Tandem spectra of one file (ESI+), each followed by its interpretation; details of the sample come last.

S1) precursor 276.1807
104.0698: 191 = C4H10NO2+,
105.0741: 6,
154.1244: 7,
211.9835: 6,
258.1704: 12 = C13H24NO4+ (H2O lost),
276.1807: 999 = precursor
-> Best ion formula, uncertain: C13H26NO5+. Confidence 0.64. RT = 142 s

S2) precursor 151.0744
79.0549: 67 = C6H7+ (C3H4O2 lost),
81.0670: 67,
90.9012: 89,
91.0533: 132 = C7H7+ (C2H4O2 lost),
92.0555: 62,
107.0853: 999 = C8H11+ (CO2 lost),
109.0662: 70,
110.0361: 54,
132.9603: 83,
140.0602: 288,
151.0752: 503 = precursor
-> C9H11O2+; most likely C9H10O2 as [M+H]+. No structure assigned. Confidence 0.91. RT = 186 s.
Possible structures for C9H10O2 [M+H]+ (probability): Hydrocinnamic acid, O=C(O)CCc1ccccc1 0.14 | none of these 0.86

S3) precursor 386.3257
95.0843: 41 = C7H11+,
104.0360: 23,
104.0695: 579 = C4H10NO2+,
105.0787: 56,
109.1028: 20,
113.9629: 22,
122.0800: 99 = C4H12NO3+,
127.1562: 24,
136.1151: 21,
151.0300: 20,
151.1513: 25,
256.9088: 37,
284.1551: 23,
301.2964: 26,
323.1985: 39,
351.9994: 30,
353.2327: 27,
356.6810: 20,
368.3141: 42 = C22H42NO3+ (H2O lost),
374.1274: 20,
383.2809: 24,
386.3266: 999 = precursor
-> Ion formula C22H44NO4+; adduct and structure open. Confidence 0.94. RT = 298 s

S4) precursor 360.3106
83.0787: 48,
86.0452: 64,
86.0662: 42,
95.0845: 41 = C7H11+,
104.0701: 528 = C4H10NO2+,
105.0734: 35,
122.0813: 836 = C4H12NO3+,
123.0808: 53 = C8H11O+,
140.1443: 37,
160.9863: 32,
184.0963: 41,
239.2576: 35,
256.2597: 46,
277.1372: 31,
296.1200: 42,
342.2995: 999 = C20H40NO3+ (H2O lost),
343.3010: 205,
358.2219: 40,
360.3103: 864 = precursor
-> C20H42NO4+; most likely C20H41NO4 as [M+H]+. No structure assigned. Likely class: Fatty Acyls. Confidence 0.96. RT = 334 s.
Possible structures for C20H41NO4 [M+H]+ (probability): [2-amino-3-hydroxy-2-(hydroxymethyl)propyl] hexadecanoate, CCCCCCCCCCCCCCCC(=O)OCC(N)(CO)CO 0.43 | [bis(2-hydroxyethyl)amino] hexadecanoate, CCCCCCCCCCCCCCCC(=O)ON(CCO)CCO 0.27 | none of these 0.30

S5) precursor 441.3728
95.0846: 310 = C7H11+,
107.0842: 137,
135.1169: 210 = C10H15+,
149.1341: 203,
159.1158: 146 = C12H15+,
163.1468: 292,
175.1478: 235 = C13H19+,
177.1658: 173,
191.1788: 185 = C14H23+,
203.1800: 274 = C15H23+,
207.1751: 336 = C14H23O+,
215.1803: 356 = C16H23+,
217.1927: 148,
219.1756: 225 = C15H23O+,
221.1887: 365 = C15H25O+,
229.1939: 191 = C17H25+,
233.1881: 290,
247.2046: 258 = C17H27O+,
411.3647: 148,
423.3627: 989 = C30H47O+ (H2O lost),
424.3695: 330 = C30H48O+•,
441.3737: 999 = precursor
-> Ion formula C30H49O2+; adduct and structure open. Likely class: Prenol lipids. Confidence 1.00. RT = 335 s.
Possible structures for C30H48O2 [M+H]+ (probability): allobetulone, CC1(C)CCC23CCC4(C)C(CCC5C6(C)CCC(=O)C(C)(C)C6CCC54C)C2C1OC3 0.09 | Soyaspongenol C, CC1(C)C=CC2(C)CCC3(C)C(=CCC4C5(C)CCC(O)C(C)(CO)C5CCC43C)C2C1 0.09 | CC1(C)CCC23CCC4(C)C(CCC5C6(C)CC(=O)CC(C)(C)C6CCC54C)C2C1OC3 0.05 | none of these 0.77

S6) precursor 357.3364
81.0690: 878 = C6H9+,
83.0846: 856 = C6H11+,
85.1019: 785 = C6H13+,
95.0847: 884 = C7H11+,
97.0655: 425 = C6H9O+,
97.1003: 500 = C7H13+,
99.1155: 436,
109.1009: 491 = C8H13+,
121.1015: 999 = C9H13+,
125.0964: 365 = C8H13O+,
127.1469: 346 = C9H19+,
135.1173: 456 = C10H15+,
149.1352: 862,
163.1481: 722 = C12H19+,
167.1454: 381,
177.1629: 403 = C13H21+,
181.1573: 618 = C12H21O+,
191.1752: 425,
251.2349: 349,
303.3059: 870 = C22H39+ (3 H2O lost),
321.3150: 746 = C22H41O+ (2 H2O lost),
322.3224: 357
-> C22H45O3+; most likely C22H44O3 as [M+H]+. No structure assigned. Likely class: Fatty Acyls. Confidence 0.97. RT = 412 s.
Possible structures for C22H44O3 [M+H]+ (probability): 22-hydroxydocosanoate, O=C(O)CCCCCCCCCCCCCCCCCCCCCO 0.31 | 9-hydroxydocosanoic acid, CCCCCCCCCCCCCC(O)CCCCCCCC(=O)O 0.03 | none of these 0.66
